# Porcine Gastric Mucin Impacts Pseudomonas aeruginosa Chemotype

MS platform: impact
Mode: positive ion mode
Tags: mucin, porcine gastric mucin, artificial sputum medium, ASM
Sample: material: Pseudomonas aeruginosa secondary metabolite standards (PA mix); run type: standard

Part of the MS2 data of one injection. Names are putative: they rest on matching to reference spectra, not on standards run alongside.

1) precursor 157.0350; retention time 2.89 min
INTENSE, above 20% of base peak:
79.020 [C2H7OS+], 63.996
MODERATE, 5-20%:
82.025, 61.010 [C2H5S+]
FAINT, below 5%:
144.056, 132.079, 99.903, 71.948
Annotation?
The ion is C4H13O2S2+.

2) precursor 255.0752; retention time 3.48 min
INTENSE, above 20% of base peak:
237.064 [C14H9N2O2+], 209.069 [C13H9N2O+]
MODERATE, 5-20%:
191.059 [C13H7N2+], 180.067, 154.065 [C11H8N+], 142.052, 134.955
FAINT, below 5%:
255.075 [precursor], 200.106, 198.085, 195.134, 183.096, 182.076, 179.063, 170.917, 156.887, 136.970, 133.958, 129.070, 114.036, 97.990
Best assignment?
C14H11N2O3+; most likely C14H10N2O3 as [M+H]+. No structure assigned.

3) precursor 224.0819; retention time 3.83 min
INTENSE, above 20% of base peak:
207.055 [C13H7N2O+], 179.060 [C12H7N2+]
MODERATE, 5-20%:
181.074 [C12H9N2+], 180.062, 152.049 [C11H6N+]
FAINT, below 5%:
224.081 [precursor], 208.058, 196.086, 182.078, 130.040, 128.049, 125.038
Identity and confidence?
Best structure, with high confidence: phenazine-1-carboxamide, NC(=O)c1cccc2nc3ccccc3nc12 (C13H9N3O, [M+H]+). Class: Diazanaphthalenes.
Possible structures for C13H9N3O [M+H]+ (probability): phenazine-1-carboxamide, NC(=O)c1cccc2nc3ccccc3nc12, p=0.94 | not listed, p=0.06

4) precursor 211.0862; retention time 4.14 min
INTENSE, above 20% of base peak:
196.061, 182.084, 181.075 [C12H9N2+], 168.068
MODERATE, 5-20%:
179.059 [C12H7N2+], 138.063, 109.974, 98.988, 84.959
FAINT, below 5%:
141.057, 129.044
Identity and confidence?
C13H11N2O+; most likely C13H10N2O as [M+H]+. No structure assigned. Class: Diazanaphthalenes.
Possible structures for C13H10N2O [M+H]+ (probability): 1-Methoxyphenazine, COc1cccc2nc3ccccc3nc12, p=0.22 | Pyocyanin, C[n+]1c2ccccc2nc2c([O-])cccc21, p=0.06 | 2-Methoxyphenazine, COc1ccc2nc3ccccc3nc2c1, p=0.04 | not listed, p=0.68

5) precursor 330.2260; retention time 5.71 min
INTENSE, above 20% of base peak:
312.217 [C17H30NO4+], 197.153 [C12H21O2+], 158.081 [C7H12NO3+], 134.080 [C5H12NO3+], 102.054 [C4H8NO2+], 98.060 [C5H8NO+], 74.059 [C3H8NO+]
MODERATE, 5-20%:
155.143 [C10H19O+], 116.068, 109.100 [C8H13+], 98.983, 88.038 [C3H6NO2+], 85.099, 84.045 [C4H6NO+]
FAINT, below 5%:
270.201, 252.193, 240.196 [C14H26NO2+], 214.179, 211.057, 169.083, 160.028, 152.941, 136.974, 127.074, 113.055, 82.072, 70.027 [C3H4NO+], 56.047
Best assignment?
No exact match. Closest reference: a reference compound, CCCCCCCCCC(=O)CC(=O)NC(CCO)C(=O)O ([M+H]+ 316.2118), shifted by +14.0157 (+CH2). Formula C17H31NO5, [M+H]+. Reads as one more CH2 (methylated form or homolog). The scaffold is a hypothesis.

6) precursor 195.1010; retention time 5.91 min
INTENSE, above 20% of base peak:
169.076, 121.028 [C7H5O2+], 95.048 [C6H7O+], 77.038 [C6H5+]
MODERATE, 5-20%:
151.060, 149.060 [C9H9O2+], 139.037, 135.044 [C8H7O2+], 124.110, 113.942, 107.047, 96.050, 93.031, 65.039 [C5H5+]
FAINT, below 5%:
122.032
Which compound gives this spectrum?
C11H15O3+; most likely C11H14O3 as [M+H]+. No structure assigned.
Possible structures for C11H14O3 [M+H]+ (probability): Ethyl 4-ethoxybenzoate, CCOC(=O)c1ccc(OCC)cc1, p=0.13 | 4-Butoxybenzoic acid, CCCCOc1ccc(C(=O)O)cc1, p=0.03 | not listed, p=0.84

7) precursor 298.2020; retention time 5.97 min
INTENSE, above 20% of base peak:
197.153 [C12H21O2+], 102.054 [C4H8NO2+], 74.059 [C3H8NO+]
MODERATE, 5-20%:
198.157, 155.143 [C10H19O+], 95.084 [C7H11+], 85.100 [C6H13+], 84.044 [C4H6NO+], 81.069 [C6H9+], 71.085 [C5H11+]
FAINT, below 5%:
238.180, 199.158, 162.973, 156.148, 141.089, 137.131 [C10H17+], 127.074 [C7H11O2+], 113.058 [C6H9O2+], 111.078, 99.042, 98.058, 96.088, 85.027 [C4H5O2+], 79.053, 71.011 [C3H3O2+], 69.069 [C5H9+], 67.053 [C5H7+]
What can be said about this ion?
Level 3: C16H27NO4 | [M+H]+ | 3-oxo-C12 homoserine lactone or isomer | CCCCCCCCCC(=O)CC(=O)NC1CCOC1=O. Belongs to Organic acids and derivatives > Carboxylic acids and derivatives.

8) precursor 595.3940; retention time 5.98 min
INTENSE, above 20% of base peak:
298.201 [C16H28NO4+], 197.153 [C12H21O2+], 102.054 [C4H8NO2+]
MODERATE, 5-20%:
299.203, 270.206 [C15H28NO3+], 256.191 [C14H26NO3+], 240.195 [C14H26NO2+], 155.142 [C10H19O+]
FAINT, below 5%:
336.150, 320.183, 317.177, 300.212, 280.188, 228.197, 156.144, 137.133, 98.059, 85.102, 74.059 [C3H8NO+]
Annotation?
The ion is C32H55N2O8+. Class: Carboxylic acids and derivatives.

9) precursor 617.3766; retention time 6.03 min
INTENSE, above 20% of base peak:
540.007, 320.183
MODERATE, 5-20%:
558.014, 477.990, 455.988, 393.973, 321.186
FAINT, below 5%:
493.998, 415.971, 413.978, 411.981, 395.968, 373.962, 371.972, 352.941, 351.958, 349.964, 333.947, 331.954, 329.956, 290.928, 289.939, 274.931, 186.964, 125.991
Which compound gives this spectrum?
The ion is C32H54N2NaO8+. Another ion of the same compound would help confirm this.

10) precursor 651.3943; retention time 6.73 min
INTENSE, above 20% of base peak:
293.123 [C12H21O8+], 239.090 [C12H15O5+], 171.137 [C10H19O2+], 153.127 [C10H17O+], 147.065 [C6H11O4+], 135.116 [C10H15+], 129.054 [C6H9O3+]
MODERATE, 5-20%:
359.280 [C20H39O5+], 341.265 [C20H37O4+], 275.112 [C12H19O7+], 257.103 [C12H17O6+], 213.075 [C10H13O5+], 201.076 [C9H13O5+], 189.147 [C10H21O3+], 157.050 [C7H9O4+], 154.130, 113.059 [C6H9O2+], 111.043 [C6H7O2+], 85.027 [C4H5O2+]
FAINT, below 5%:
221.079, 183.069, 175.073, 155.134, 151.075, 139.037, 97.061, 95.048, 93.068
Identity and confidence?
C32H59O13+; most likely C32H58O13 as [M+H]+. No structure assigned. Class: Fatty Acyls.
Possible structures for C32H58O13 [M+H]+ (probability): Rha-Rha-C10-C10, CCCCCCCC(CC(=O)O)OC(=O)CC(CCCCCCC)OC1OC(C)C(O)C(O)C1OC1OC(C)C(O)C(O)C1O, p=0.49 | CCCCCCCC(CC(=O)O)OC(=O)CC(CCCCCCC)OC1OC(C)C(O)C(OC2OC(C)C(O)C(O)C2O)C1O, p=0.08 | not listed, p=0.43

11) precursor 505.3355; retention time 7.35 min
INTENSE, above 20% of base peak:
171.137 [C10H19O2+], 153.127 [C10H17O+], 135.116 [C10H15+]
MODERATE, 5-20%:
433.413, 189.145, 154.128, 136.119, 109.100 [C8H13+], 97.063 [C6H9O+], 93.071 [C7H9+]
FAINT, below 5%:
505.331 [precursor], 387.175, 373.214, 341.268 [C20H37O4+], 324.323, 306.278, 304.882, 257.099, 251.081, 210.077, 197.160, 161.008, 156.133, 125.094, 111.082, 85.103, 79.058, 69.068
Identity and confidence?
C26H48O9, [M+H]+: Rha-C10-C10 or an isomer (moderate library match). CCCCCCCC(CC(=O)O)OC(=O)CC(CCCCCCC)OC1OC(C)C(O)C(O)C1O. Belongs to Fatty Acyls.

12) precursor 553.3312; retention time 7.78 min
INTENSE, above 20% of base peak:
553.333 [precursor], 407.275 [C22H40NaO5+], 211.130 [C10H20NaO3+]
MODERATE, 5-20%:
550.633, 357.188
FAINT, below 5%:
478.112, 455.228, 426.908, 370.926, 356.175, 350.118, 339.174, 297.942, 290.884, 271.117 [C13H19O6+], 253.189, 228.936, 213.141, 207.026 [C8H8NaO5+], 187.053, 169.046 [C6H10NaO4+], 164.064, 161.132 [C12H17+], 137.983, 129.050, 109.099, 107.083, 85.023
Annotation?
C28H50NaO9+; most likely C28H50O9 as [M+Na]+. No structure assigned. Class: Fatty Acyls.
Possible structures for C28H50O9 [M+Na]+ (probability): CCCCCCC=CCC(CC(=O)OC(CCCCCCC)CC(=O)O)OC1OC(C)C(O)C(O)C1O, p=0.12 | CCCCCCCC=CC(CC(=O)O)OC(=O)CC(CCCCCCC)OC1OC(C)C(O)C(O)C1O (in silico), p=0.11 | not listed, p=0.77

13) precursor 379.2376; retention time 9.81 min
INTENSE, above 20% of base peak:
308.152, 252.083, 251.080 [C15H11N2O2+]
MODERATE, 5-20%:
379.236 [precursor]
FAINT, below 5%:
377.202, 340.359, 324.310, 311.167, 304.187, 296.329, 283.227, 266.120, 261.110, 239.080, 223.081, 200.982, 192.131, 181.024, 163.146, 149.061, 145.100, 138.975, 121.097, 107.966, 83.085
Identity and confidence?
C24H31N2O2+; most likely C24H30N2O2 as [M+H]+. No structure assigned. Class: Anthracenes.
Possible structures for C24H30N2O2 [M+H]+ (probability): 1,4-bis(pentylamino)anthracene-9,10-dione, CCCCCNc1ccc(NCCCCC)c2c1C(=O)c1ccccc1C2=O, p=0.51 | 1,4-bis(3-methylbutylamino)anthracene-9,10-dione, CC(C)CCNc1ccc(NCCC(C)C)c2c1C(=O)c1ccccc1C2=O, p=0.10 | not listed, p=0.39

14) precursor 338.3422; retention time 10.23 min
INTENSE, above 20% of base peak:
338.343 [precursor], 149.132 [C11H17+], 139.111 [C9H15O+], 135.116 [C10H15+], 128.106 [C7H14NO+], 125.094, 123.115 [C9H15+], 121.101 [C9H13+], 114.090 [C6H12NO+], 111.080 [C7H11O+], 109.100 [C8H13+], 107.085 [C8H11+], 100.074, 97.100 [C7H13+], 95.084 [C7H11+], 93.069 [C7H9+], 86.058, 83.085 [C6H11+], 81.069 [C6H9+], 79.053 [C6H7+], 71.085 [C5H11+], 69.068
MODERATE, 5-20%:
303.304 [C22H39+], 296.330 [C20H42N+], 170.153 [C10H20NO+], 163.147 [C12H19+], 153.127 [C10H17O+], 67.054 [C5H7+]
Which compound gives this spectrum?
The ion is C22H44NO+. Class: Fatty Acyls.

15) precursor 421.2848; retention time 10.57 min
INTENSE, above 20% of base peak:
251.082 [C15H11N2O2+]
MODERATE, 5-20%:
421.285 [precursor], 350.198, 308.151, 252.085
FAINT, below 5%:
351.203, 321.159, 310.162, 292.133, 253.086, 238.075, 235.086
What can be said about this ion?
C27H37N2O2+; most likely C27H36N2O2 as [M+H]+. No structure assigned. Class: Anthracenes.
Possible structures for C27H36N2O2 [M+H]+ (probability): 1-(2-ethylhexylamino)-4-(pentylamino)anthracene-9,10-dione, CCCCCNc1ccc(NCC(CC)CCCC)c2c1C(=O)c1ccccc1C2=O, p=0.10 | CCCCCCCCNc1ccc(NCCCCC)c2c1C(=O)c1ccccc1C2=O (in silico), p=0.09 | CCCCC(CC)CNc1ccc(NCCC(C)C)c2c1C(=O)c1ccccc1C2=O, p=0.09 | not listed, p=0.72
